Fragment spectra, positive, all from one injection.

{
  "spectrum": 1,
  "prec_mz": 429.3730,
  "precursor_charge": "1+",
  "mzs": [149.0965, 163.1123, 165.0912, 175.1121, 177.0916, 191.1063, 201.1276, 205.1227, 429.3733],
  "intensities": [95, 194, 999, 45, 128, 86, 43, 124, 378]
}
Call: The ion is C29H49O2+. Class: Prenol lipids. Retention 7.3 min.
Fragment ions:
149.0965: C10H13O+
163.1123: C11H15O+
165.0912: C10H13O2+
175.1121: C12H15O+
177.0916: C11H13O2+
191.1063: C12H15O2+
201.1276: C14H17O+
205.1227: C13H17O2+
429.3733: C29H49O2+ precursor

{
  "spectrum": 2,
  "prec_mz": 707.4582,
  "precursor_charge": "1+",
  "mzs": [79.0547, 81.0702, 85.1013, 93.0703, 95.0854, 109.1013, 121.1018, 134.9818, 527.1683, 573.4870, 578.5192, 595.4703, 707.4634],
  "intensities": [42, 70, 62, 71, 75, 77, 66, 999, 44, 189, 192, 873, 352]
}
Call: Likely formula C38H69O8P ([M+Na]+, ion C38H69NaO8P+). Class: Glycerophospholipids. Retention 7.5 min.
Fragment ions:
79.0547: C6H7+
81.0702: C6H9+
85.1013: C6H13+
93.0703: C7H9+
95.0854: C7H11+
109.1013: C8H13+
121.1018: C9H13+
134.9818: CH5NaO4P+
707.4634: C38H69NaO8P+ precursor
Possible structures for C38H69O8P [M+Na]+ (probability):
CCC=CCC=CCC=CCCCCCCCC(=O)OC(COC(=O)CCCCCCCCCCCCCCC)COP(=O)(O)OC: 0.30
CCC=CCC=CCC=CCCCCCCCC(=O)OCC(COP(=O)(O)OC)OC(=O)CCCCCCCCCCCCCCC (in silico): 0.04
CCCCC=CCC=CCCCCCCCC(=O)OC(COC(=O)CCCCCCCC=CCCCCCCC)COP(=O)(O)OC: 0.03
not listed: 0.63

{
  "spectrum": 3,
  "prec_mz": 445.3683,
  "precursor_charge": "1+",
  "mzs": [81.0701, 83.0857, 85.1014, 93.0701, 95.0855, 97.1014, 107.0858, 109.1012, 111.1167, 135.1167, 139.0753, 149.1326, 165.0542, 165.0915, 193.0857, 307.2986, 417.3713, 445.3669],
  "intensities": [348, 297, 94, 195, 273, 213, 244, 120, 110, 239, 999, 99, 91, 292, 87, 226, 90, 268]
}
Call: The ion is C29H49O3+. Retention 7.2 min.
Fragment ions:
81.0701: C6H9+
83.0857: C6H11+
85.1014: C6H13+
93.0701: C7H9+
95.0855: C7H11+
97.1014: C7H13+
107.0858: C8H11+
109.1012: C8H13+
111.1167: C8H15+
135.1167: C10H15+
139.0753: C8H11O2+
149.1326: C11H17+
165.0542: C9H9O3+
165.0915: C10H13O2+
193.0857: C11H13O3+
307.2986: C21H39O+
417.3713: C28H49O2+
445.3669: C29H49O3+ precursor
Possible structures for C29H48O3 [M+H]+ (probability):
Cc1c(C)c2c(c(C=O)c1O)CCC(C)(CCCC(C)CCCC(C)CCCC(C)C)O2: 0.08
CC(=CCC1=C(C)C(=O)C2(C)OC2(C)C1=O)CCCC(C)CCCC(C)CCCC(C)C: 0.04
not listed: 0.88

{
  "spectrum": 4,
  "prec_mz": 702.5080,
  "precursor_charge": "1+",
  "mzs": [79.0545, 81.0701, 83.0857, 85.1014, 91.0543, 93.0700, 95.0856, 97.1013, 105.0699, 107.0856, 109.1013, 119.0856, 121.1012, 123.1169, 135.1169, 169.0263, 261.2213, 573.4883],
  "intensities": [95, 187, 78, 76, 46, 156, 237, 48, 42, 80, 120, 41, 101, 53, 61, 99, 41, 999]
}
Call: The ion is C38H73NO8P+. Retention 7.7 min.
Fragment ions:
79.0545: C6H7+
81.0701: C6H9+
83.0857: C6H11+
85.1014: C6H13+
91.0543: C7H7+
93.0700: C7H9+
95.0856: C7H11+
97.1013: C7H13+
105.0699: C8H9+
107.0856: C8H11+
109.1013: C8H13+
119.0856: C9H11+
121.1012: C9H13+
123.1169: C9H15+
135.1169: C10H15+
169.0263: C4H10O5P+
261.2213: C18H29O+
573.4883: C37H65O4+

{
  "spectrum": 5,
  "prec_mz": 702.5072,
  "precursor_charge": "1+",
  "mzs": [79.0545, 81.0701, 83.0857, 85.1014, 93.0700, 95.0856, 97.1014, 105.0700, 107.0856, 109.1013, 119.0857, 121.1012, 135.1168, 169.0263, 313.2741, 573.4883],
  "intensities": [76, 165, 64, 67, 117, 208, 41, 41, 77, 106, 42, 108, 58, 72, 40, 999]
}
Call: The ion is C38H73NO8P+. Class: Glycerophospholipids. Retention 7.5 min.
Fragment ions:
79.0545: C6H7+
81.0701: C6H9+
83.0857: C6H11+
85.1014: C6H13+
93.0700: C7H9+
95.0856: C7H11+
97.1014: C7H13+
105.0700: C8H9+
107.0856: C8H11+
109.1013: C8H13+
119.0857: C9H11+
121.1012: C9H13+
135.1168: C10H15+
169.0263: C4H10O5P+
313.2741: C19H37O3+
573.4883: C37H65O4+

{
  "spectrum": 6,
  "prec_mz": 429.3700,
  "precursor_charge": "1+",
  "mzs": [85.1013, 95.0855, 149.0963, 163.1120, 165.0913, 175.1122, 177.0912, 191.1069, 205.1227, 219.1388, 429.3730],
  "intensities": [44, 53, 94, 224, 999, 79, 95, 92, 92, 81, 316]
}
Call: The ion is C29H49O2+. Retention 7.0 min.
Fragment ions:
85.1013: C6H13+
95.0855: C7H11+
149.0963: C10H13O+
163.1120: C11H15O+
165.0913: C10H13O2+
175.1122: C12H15O+
177.0912: C11H13O2+
191.1069: C12H15O2+
205.1227: C13H17O2+
219.1388: C14H19O2+
429.3730: C29H49O2+ precursor
Possible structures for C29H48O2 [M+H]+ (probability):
Cc1c(C)c2c(c(C)c1O)CCC(C)(C=CCC(C)CCCC(C)CCCC(C)C)O2: 0.26
not listed: 0.74

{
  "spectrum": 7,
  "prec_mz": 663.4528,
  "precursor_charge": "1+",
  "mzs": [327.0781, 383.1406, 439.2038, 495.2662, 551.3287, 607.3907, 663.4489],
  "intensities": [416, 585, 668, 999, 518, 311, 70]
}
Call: The ion is C42H64O4P+. Class: Organic phosphoric acids and derivatives. Retention 7.5 min.
Fragment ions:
327.0781: C18H16O4P+
383.1406: C22H24O4P+
439.2038: C26H32O4P+
495.2662: C30H40O4P+
551.3287: C34H48O4P+
607.3907: C38H56O4P+
663.4489: C42H64O4P+ precursor

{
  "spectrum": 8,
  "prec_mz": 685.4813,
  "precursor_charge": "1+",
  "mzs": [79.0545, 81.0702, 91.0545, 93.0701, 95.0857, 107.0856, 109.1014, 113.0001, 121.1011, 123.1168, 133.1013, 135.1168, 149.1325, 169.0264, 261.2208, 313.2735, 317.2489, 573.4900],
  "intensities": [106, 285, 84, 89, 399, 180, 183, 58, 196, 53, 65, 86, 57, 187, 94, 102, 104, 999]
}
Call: Likely formula C38H69O8P ([M+H]+, ion C38H70O8P+). Class: Glycerophospholipids. Retention 7.1 min.
Fragment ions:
79.0545: C6H7+
81.0702: C6H9+
91.0545: C7H7+
93.0701: C7H9+
95.0857: C7H11+
107.0856: C8H11+
109.1014: C8H13+
113.0001: CH6O4P+
121.1011: C9H13+
123.1168: C9H15+
133.1013: C10H13+
135.1168: C10H15+
149.1325: C11H17+
169.0264: C4H10O5P+
261.2208: C18H29O+
313.2735: C19H37O3+
317.2489: C21H33O2+
573.4900: C37H65O4+
Possible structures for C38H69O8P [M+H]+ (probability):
CCC=CCC=CCC=CCCCCCCCC(=O)OC(COC(=O)CCCCCCCCCCCCCCC)COP(=O)(O)OC: 0.30
CCC=CCC=CCC=CCCCCCCCC(=O)OCC(COP(=O)(O)OC)OC(=O)CCCCCCCCCCCCCCC (in silico): 0.05
not listed: 0.65

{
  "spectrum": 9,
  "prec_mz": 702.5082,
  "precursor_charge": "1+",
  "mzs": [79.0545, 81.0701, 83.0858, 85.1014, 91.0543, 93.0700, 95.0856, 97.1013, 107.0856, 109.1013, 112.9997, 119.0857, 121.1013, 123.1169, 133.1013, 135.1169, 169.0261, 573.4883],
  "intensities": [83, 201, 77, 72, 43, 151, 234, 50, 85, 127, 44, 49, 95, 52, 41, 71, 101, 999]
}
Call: The ion is C38H73NO8P+. Class: Glycerophospholipids. Retention 7.1 min.
Fragment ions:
79.0545: C6H7+
81.0701: C6H9+
83.0858: C6H11+
85.1014: C6H13+
91.0543: C7H7+
93.0700: C7H9+
95.0856: C7H11+
97.1013: C7H13+
107.0856: C8H11+
109.1013: C8H13+
112.9997: CH6O4P+
119.0857: C9H11+
121.1013: C9H13+
123.1169: C9H15+
133.1013: C10H13+
135.1169: C10H15+
169.0261: C4H10O5P+
573.4883: C37H65O4+

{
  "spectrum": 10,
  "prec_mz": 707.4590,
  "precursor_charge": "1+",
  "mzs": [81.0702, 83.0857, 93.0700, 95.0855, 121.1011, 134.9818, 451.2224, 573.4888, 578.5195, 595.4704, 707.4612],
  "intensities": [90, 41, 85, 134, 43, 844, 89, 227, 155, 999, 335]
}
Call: Likely formula C38H69O8P ([M+Na]+, ion C38H69NaO8P+). Retention 7.2 min.
Fragment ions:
81.0702: C6H9+
83.0857: C6H11+
93.0700: C7H9+
95.0855: C7H11+
121.1011: C9H13+
134.9818: CH5NaO4P+
451.2224: C22H37NaO6P+
707.4612: C38H69NaO8P+ precursor
Possible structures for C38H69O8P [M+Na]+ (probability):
CCC=CCC=CCC=CCCCCCCCC(=O)OC(COC(=O)CCCCCCCCCCCCCCC)COP(=O)(O)OC: 0.30
CCC=CCC=CCC=CCCCCCCCC(=O)OCC(COP(=O)(O)OC)OC(=O)CCCCCCCCCCCCCCC (in silico): 0.04
CCCCC=CCC=CCCCCCCCC(=O)OC(COC(=O)CCCCCCCC=CCCCCCCC)COP(=O)(O)OC: 0.03
not listed: 0.63

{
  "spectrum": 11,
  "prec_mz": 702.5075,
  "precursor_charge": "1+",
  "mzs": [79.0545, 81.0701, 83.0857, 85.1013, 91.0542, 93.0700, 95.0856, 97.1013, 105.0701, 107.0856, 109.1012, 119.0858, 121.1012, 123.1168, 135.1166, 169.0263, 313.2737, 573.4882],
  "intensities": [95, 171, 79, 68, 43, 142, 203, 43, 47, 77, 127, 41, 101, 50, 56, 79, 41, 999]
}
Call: The ion is C38H73NO8P+. Retention 7.3 min.
Fragment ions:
79.0545: C6H7+
81.0701: C6H9+
83.0857: C6H11+
85.1013: C6H13+
91.0542: C7H7+
93.0700: C7H9+
95.0856: C7H11+
97.1013: C7H13+
105.0701: C8H9+
107.0856: C8H11+
109.1012: C8H13+
119.0858: C9H11+
121.1012: C9H13+
123.1168: C9H15+
135.1166: C10H15+
169.0263: C4H10O5P+
313.2737: C19H37O3+
573.4882: C37H65O4+

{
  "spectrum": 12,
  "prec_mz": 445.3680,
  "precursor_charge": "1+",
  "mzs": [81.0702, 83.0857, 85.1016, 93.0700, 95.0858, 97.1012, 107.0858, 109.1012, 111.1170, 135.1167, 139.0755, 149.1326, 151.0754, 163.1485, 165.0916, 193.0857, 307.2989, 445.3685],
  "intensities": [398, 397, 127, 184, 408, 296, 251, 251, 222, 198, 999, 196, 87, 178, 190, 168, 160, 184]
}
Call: The ion is C29H49O3+. Retention 7.2 min.
Fragment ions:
81.0702: C6H9+
83.0857: C6H11+
85.1016: C6H13+
93.0700: C7H9+
95.0858: C7H11+
97.1012: C7H13+
107.0858: C8H11+
109.1012: C8H13+
111.1170: C8H15+
135.1167: C10H15+
139.0755: C8H11O2+
149.1326: C11H17+
151.0754: C9H11O2+
163.1485: C12H19+
165.0916: C10H13O2+
193.0857: C11H13O3+
307.2989: C21H39O+
445.3685: C29H49O3+ precursor
Possible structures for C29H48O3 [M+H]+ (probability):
Cc1c(C)c2c(c(C=O)c1O)CCC(C)(CCCC(C)CCCC(C)CCCC(C)C)O2: 0.08
CC(=CCC1=C(C)C(=O)C2(C)OC2(C)C1=O)CCCC(C)CCCC(C)CCCC(C)C: 0.04
not listed: 0.88

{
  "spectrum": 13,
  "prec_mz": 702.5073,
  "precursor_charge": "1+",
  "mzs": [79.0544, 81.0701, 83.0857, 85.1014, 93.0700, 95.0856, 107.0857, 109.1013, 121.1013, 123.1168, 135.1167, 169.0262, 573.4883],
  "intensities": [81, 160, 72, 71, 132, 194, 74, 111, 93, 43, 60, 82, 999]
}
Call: The ion is C38H73NO8P+. Class: Glycerophospholipids. Retention 7.4 min.
Fragment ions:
79.0544: C6H7+
81.0701: C6H9+
83.0857: C6H11+
85.1014: C6H13+
93.0700: C7H9+
95.0856: C7H11+
107.0857: C8H11+
109.1013: C8H13+
121.1013: C9H13+
123.1168: C9H15+
135.1167: C10H15+
169.0262: C4H10O5P+
573.4883: C37H65O4+

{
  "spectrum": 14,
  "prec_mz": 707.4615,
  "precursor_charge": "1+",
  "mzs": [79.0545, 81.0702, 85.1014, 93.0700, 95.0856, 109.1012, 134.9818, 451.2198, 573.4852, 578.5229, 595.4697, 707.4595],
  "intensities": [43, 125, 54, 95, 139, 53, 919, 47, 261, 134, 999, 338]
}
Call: Likely formula C38H69O8P ([M+Na]+, ion C38H69NaO8P+). Class: Glycerophospholipids. Retention 7.3 min.
Fragment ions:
79.0545: C6H7+
81.0702: C6H9+
85.1014: C6H13+
93.0700: C7H9+
95.0856: C7H11+
109.1012: C8H13+
134.9818: CH5NaO4P+
451.2198: C22H37NaO6P+
707.4595: C38H69NaO8P+ precursor
Possible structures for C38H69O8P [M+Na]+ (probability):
CCC=CCC=CCC=CCCCCCCCC(=O)OC(COC(=O)CCCCCCCCCCCCCCC)COP(=O)(O)OC: 0.30
CCC=CCC=CCC=CCCCCCCCC(=O)OCC(COP(=O)(O)OC)OC(=O)CCCCCCCCCCCCCCC (in silico): 0.04
CCCCC=CCC=CCCCCCCCC(=O)OC(COC(=O)CCCCCCCC=CCCCCCCC)COP(=O)(O)OC: 0.03
not listed: 0.63

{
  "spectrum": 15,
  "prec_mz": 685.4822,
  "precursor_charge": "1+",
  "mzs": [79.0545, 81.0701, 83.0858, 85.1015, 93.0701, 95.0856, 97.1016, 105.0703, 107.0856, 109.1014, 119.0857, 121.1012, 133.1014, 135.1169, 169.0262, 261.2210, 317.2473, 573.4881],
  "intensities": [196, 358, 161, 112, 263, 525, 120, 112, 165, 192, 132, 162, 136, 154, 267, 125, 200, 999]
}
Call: Likely formula C38H69O8P ([M+H]+, ion C38H70O8P+). Class: Glycerophospholipids. Retention 7.7 min.
Fragment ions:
79.0545: C6H7+
81.0701: C6H9+
83.0858: C6H11+
85.1015: C6H13+
93.0701: C7H9+
95.0856: C7H11+
97.1016: C7H13+
105.0703: C8H9+
107.0856: C8H11+
109.1014: C8H13+
119.0857: C9H11+
121.1012: C9H13+
133.1014: C10H13+
135.1169: C10H15+
169.0262: C4H10O5P+
261.2210: C18H29O+
317.2473: C21H33O2+
573.4881: C37H65O4+
Possible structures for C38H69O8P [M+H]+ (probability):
CCC=CCC=CCC=CCCCCCCCC(=O)OC(COC(=O)CCCCCCCCCCCCCCC)COP(=O)(O)OC: 0.30
CCC=CCC=CCC=CCCCCCCCC(=O)OCC(COP(=O)(O)OC)OC(=O)CCCCCCCCCCCCCCC (in silico): 0.05
not listed: 0.65

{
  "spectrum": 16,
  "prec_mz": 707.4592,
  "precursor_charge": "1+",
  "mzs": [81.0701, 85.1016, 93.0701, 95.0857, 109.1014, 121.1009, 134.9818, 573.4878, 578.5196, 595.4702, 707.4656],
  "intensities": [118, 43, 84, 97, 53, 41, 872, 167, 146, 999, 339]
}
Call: Likely formula C38H69O8P ([M+Na]+, ion C38H69NaO8P+). Class: Glycerophospholipids. Retention 7.3 min.
Fragment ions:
81.0701: C6H9+
85.1016: C6H13+
93.0701: C7H9+
95.0857: C7H11+
109.1014: C8H13+
121.1009: C9H13+
134.9818: CH5NaO4P+
707.4656: C38H69NaO8P+ precursor
Possible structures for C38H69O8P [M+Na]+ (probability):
CCC=CCC=CCC=CCCCCCCCC(=O)OC(COC(=O)CCCCCCCCCCCCCCC)COP(=O)(O)OC: 0.30
CCC=CCC=CCC=CCCCCCCCC(=O)OCC(COP(=O)(O)OC)OC(=O)CCCCCCCCCCCCCCC (in silico): 0.04
CCCCC=CCC=CCCCCCCCC(=O)OC(COC(=O)CCCCCCCC=CCCCCCCC)COP(=O)(O)OC: 0.03
not listed: 0.63

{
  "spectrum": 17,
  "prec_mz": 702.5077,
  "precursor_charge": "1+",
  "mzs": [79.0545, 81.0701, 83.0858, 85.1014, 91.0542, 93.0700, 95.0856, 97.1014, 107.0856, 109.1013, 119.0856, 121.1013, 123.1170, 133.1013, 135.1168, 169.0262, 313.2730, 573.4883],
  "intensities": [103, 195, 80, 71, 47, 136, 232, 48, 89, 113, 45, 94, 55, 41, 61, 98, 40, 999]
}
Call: The ion is C38H73NO8P+. Class: Glycerophospholipids. Retention 7.3 min.
Fragment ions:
79.0545: C6H7+
81.0701: C6H9+
83.0858: C6H11+
85.1014: C6H13+
91.0542: C7H7+
93.0700: C7H9+
95.0856: C7H11+
97.1014: C7H13+
107.0856: C8H11+
109.1013: C8H13+
119.0856: C9H11+
121.1013: C9H13+
123.1170: C9H15+
133.1013: C10H13+
135.1168: C10H15+
169.0262: C4H10O5P+
313.2730: C19H37O3+
573.4883: C37H65O4+

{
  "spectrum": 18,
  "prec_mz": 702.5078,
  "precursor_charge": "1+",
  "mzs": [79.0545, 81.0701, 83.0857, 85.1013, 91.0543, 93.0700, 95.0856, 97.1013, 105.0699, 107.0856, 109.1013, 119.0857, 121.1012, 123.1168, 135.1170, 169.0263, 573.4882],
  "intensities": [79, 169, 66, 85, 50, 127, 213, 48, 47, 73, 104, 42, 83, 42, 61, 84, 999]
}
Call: The ion is C38H73NO8P+. Retention 7.2 min.
Fragment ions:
79.0545: C6H7+
81.0701: C6H9+
83.0857: C6H11+
85.1013: C6H13+
91.0543: C7H7+
93.0700: C7H9+
95.0856: C7H11+
97.1013: C7H13+
105.0699: C8H9+
107.0856: C8H11+
109.1013: C8H13+
119.0857: C9H11+
121.1012: C9H13+
123.1168: C9H15+
135.1170: C10H15+
169.0263: C4H10O5P+
573.4882: C37H65O4+

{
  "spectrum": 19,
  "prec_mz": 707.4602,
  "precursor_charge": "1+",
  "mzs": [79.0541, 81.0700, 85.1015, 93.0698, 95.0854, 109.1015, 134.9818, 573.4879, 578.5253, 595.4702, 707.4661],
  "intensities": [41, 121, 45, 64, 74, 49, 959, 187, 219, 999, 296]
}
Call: Likely formula C38H69O8P ([M+Na]+, ion C38H69NaO8P+). Class: Glycerophospholipids. Retention 7.4 min.
Fragment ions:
79.0541: C6H7+
81.0700: C6H9+
85.1015: C6H13+
93.0698: C7H9+
95.0854: C7H11+
109.1015: C8H13+
134.9818: CH5NaO4P+
707.4661: C38H69NaO8P+ precursor
Possible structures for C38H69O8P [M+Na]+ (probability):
CCC=CCC=CCC=CCCCCCCCC(=O)OC(COC(=O)CCCCCCCCCCCCCCC)COP(=O)(O)OC: 0.30
CCC=CCC=CCC=CCCCCCCCC(=O)OCC(COP(=O)(O)OC)OC(=O)CCCCCCCCCCCCCCC (in silico): 0.04
CCCCC=CCC=CCCCCCCCC(=O)OC(COC(=O)CCCCCCCC=CCCCCCCC)COP(=O)(O)OC: 0.03
not listed: 0.63

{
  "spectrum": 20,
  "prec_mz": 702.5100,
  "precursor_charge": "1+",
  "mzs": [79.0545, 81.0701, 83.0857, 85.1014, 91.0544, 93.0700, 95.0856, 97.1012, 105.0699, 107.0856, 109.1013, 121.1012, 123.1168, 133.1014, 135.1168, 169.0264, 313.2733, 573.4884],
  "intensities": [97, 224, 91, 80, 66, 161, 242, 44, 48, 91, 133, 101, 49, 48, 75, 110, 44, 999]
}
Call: The ion is C38H73NO8P+. Retention 7.6 min.
Fragment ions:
79.0545: C6H7+
81.0701: C6H9+
83.0857: C6H11+
85.1014: C6H13+
91.0544: C7H7+
93.0700: C7H9+
95.0856: C7H11+
97.1012: C7H13+
105.0699: C8H9+
107.0856: C8H11+
109.1013: C8H13+
121.1012: C9H13+
123.1168: C9H15+
133.1014: C10H13+
135.1168: C10H15+
169.0264: C4H10O5P+
313.2733: C19H37O3+
573.4884: C37H65O4+

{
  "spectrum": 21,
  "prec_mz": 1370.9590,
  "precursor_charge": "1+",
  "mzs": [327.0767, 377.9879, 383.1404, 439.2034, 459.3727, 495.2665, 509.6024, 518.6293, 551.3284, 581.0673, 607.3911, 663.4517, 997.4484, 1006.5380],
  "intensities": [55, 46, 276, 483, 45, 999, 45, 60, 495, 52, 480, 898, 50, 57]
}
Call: Unassigned. Retention 7.6 min.

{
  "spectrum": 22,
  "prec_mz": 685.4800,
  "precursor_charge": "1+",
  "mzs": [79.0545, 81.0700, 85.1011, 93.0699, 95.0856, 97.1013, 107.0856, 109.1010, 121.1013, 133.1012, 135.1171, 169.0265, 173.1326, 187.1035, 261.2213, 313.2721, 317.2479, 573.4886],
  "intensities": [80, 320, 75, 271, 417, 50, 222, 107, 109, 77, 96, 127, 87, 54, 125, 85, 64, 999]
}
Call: Likely formula C38H69O8P ([M+H]+, ion C38H70O8P+). Class: Glycerophospholipids. Retention 7.2 min.
Fragment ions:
79.0545: C6H7+
81.0700: C6H9+
85.1011: C6H13+
93.0699: C7H9+
95.0856: C7H11+
97.1013: C7H13+
107.0856: C8H11+
109.1010: C8H13+
121.1013: C9H13+
133.1012: C10H13+
135.1171: C10H15+
169.0265: C4H10O5P+
173.1326: C13H17+
261.2213: C18H29O+
317.2479: C21H33O2+
573.4886: C37H65O4+
Possible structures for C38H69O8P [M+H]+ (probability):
CCC=CCC=CCC=CCCCCCCCC(=O)OC(COC(=O)CCCCCCCCCCCCCCC)COP(=O)(O)OC: 0.30
CCC=CCC=CCC=CCCCCCCCC(=O)OCC(COP(=O)(O)OC)OC(=O)CCCCCCCCCCCCCCC (in silico): 0.05
not listed: 0.65

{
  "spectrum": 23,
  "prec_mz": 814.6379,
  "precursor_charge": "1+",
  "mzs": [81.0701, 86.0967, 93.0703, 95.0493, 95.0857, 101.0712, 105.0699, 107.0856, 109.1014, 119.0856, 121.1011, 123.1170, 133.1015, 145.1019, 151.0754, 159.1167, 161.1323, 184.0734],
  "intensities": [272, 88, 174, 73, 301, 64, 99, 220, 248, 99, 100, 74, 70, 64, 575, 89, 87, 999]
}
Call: Fragments are those of a phosphatidylcholine. Mass fits PC 38:2, C46H88NO8P, as [M+H]+. Retention 7.7 min.
Fragment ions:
81.0701: C6H9+
86.0967: C5H12N+
93.0703: C7H9+
95.0493: C6H7O+
95.0857: C7H11+
105.0699: C8H9+
107.0856: C8H11+
109.1014: C8H13+
119.0856: C9H11+
121.1011: C9H13+
123.1170: C9H15+
133.1015: C10H13+
145.1019: C11H13+
151.0754: C9H11O2+
159.1167: C12H15+
161.1323: C12H17+
184.0734: C5H15NO4P+

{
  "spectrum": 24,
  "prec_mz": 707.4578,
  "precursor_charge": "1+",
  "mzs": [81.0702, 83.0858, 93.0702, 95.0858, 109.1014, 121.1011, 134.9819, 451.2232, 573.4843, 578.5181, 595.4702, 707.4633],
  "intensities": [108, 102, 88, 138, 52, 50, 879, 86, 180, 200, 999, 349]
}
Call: Likely formula C38H69O8P ([M+Na]+, ion C38H69NaO8P+). Class: Glycerophospholipids. Retention 7.4 min.
Fragment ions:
81.0702: C6H9+
83.0858: C6H11+
93.0702: C7H9+
95.0858: C7H11+
109.1014: C8H13+
121.1011: C9H13+
134.9819: CH5NaO4P+
451.2232: C22H37NaO6P+
573.4843: C35H66NaO4+
707.4633: C38H69NaO8P+ precursor
Possible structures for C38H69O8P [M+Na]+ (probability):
CCC=CCC=CCC=CCCCCCCCC(=O)OC(COC(=O)CCCCCCCCCCCCCCC)COP(=O)(O)OC: 0.30
CCC=CCC=CCC=CCCCCCCCC(=O)OCC(COP(=O)(O)OC)OC(=O)CCCCCCCCCCCCCCC (in silico): 0.04
CCCCC=CCC=CCCCCCCCC(=O)OC(COC(=O)CCCCCCCC=CCCCCCCC)COP(=O)(O)OC: 0.03
not listed: 0.63

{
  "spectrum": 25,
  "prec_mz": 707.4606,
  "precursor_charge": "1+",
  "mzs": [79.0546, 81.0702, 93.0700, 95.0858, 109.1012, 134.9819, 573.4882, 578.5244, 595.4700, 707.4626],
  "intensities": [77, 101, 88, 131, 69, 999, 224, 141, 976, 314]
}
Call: Likely formula C38H69O8P ([M+Na]+, ion C38H69NaO8P+). Class: Glycerophospholipids. Retention 7.1 min.
Fragment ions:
79.0546: C6H7+
81.0702: C6H9+
93.0700: C7H9+
95.0858: C7H11+
109.1012: C8H13+
134.9819: CH5NaO4P+
707.4626: C38H69NaO8P+ precursor
Possible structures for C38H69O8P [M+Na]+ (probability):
CCC=CCC=CCC=CCCCCCCCC(=O)OC(COC(=O)CCCCCCCCCCCCCCC)COP(=O)(O)OC: 0.30
CCC=CCC=CCC=CCCCCCCCC(=O)OCC(COP(=O)(O)OC)OC(=O)CCCCCCCCCCCCCCC (in silico): 0.04
CCCCC=CCC=CCCCCCCCC(=O)OC(COC(=O)CCCCCCCC=CCCCCCCC)COP(=O)(O)OC: 0.03
not listed: 0.63

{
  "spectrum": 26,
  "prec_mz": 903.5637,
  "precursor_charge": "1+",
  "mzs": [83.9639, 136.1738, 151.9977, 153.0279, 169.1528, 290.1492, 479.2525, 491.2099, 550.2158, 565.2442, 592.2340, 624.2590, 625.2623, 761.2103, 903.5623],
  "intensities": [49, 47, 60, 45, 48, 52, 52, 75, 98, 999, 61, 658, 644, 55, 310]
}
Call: Not annotated. Retention 7.1 min.

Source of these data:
Sample origin: Cucumis melo (melon)
MS platform: Q Exactive
Study design: Melon leaves were inoculated with Pseudomonas chlororaphis, Bacbacillus subtilis, a triple mutant, or combinations, to see how bacterization changes the leaf metabolome. Untreated leaves serve as controls, sampled 5 days after treatment.
This injection: treatment: Bacillus subtilis triple mutant alone; time: 5 days; material: leaves
Project: bacterized leaves
Keywords: Leaves changes after bacterization
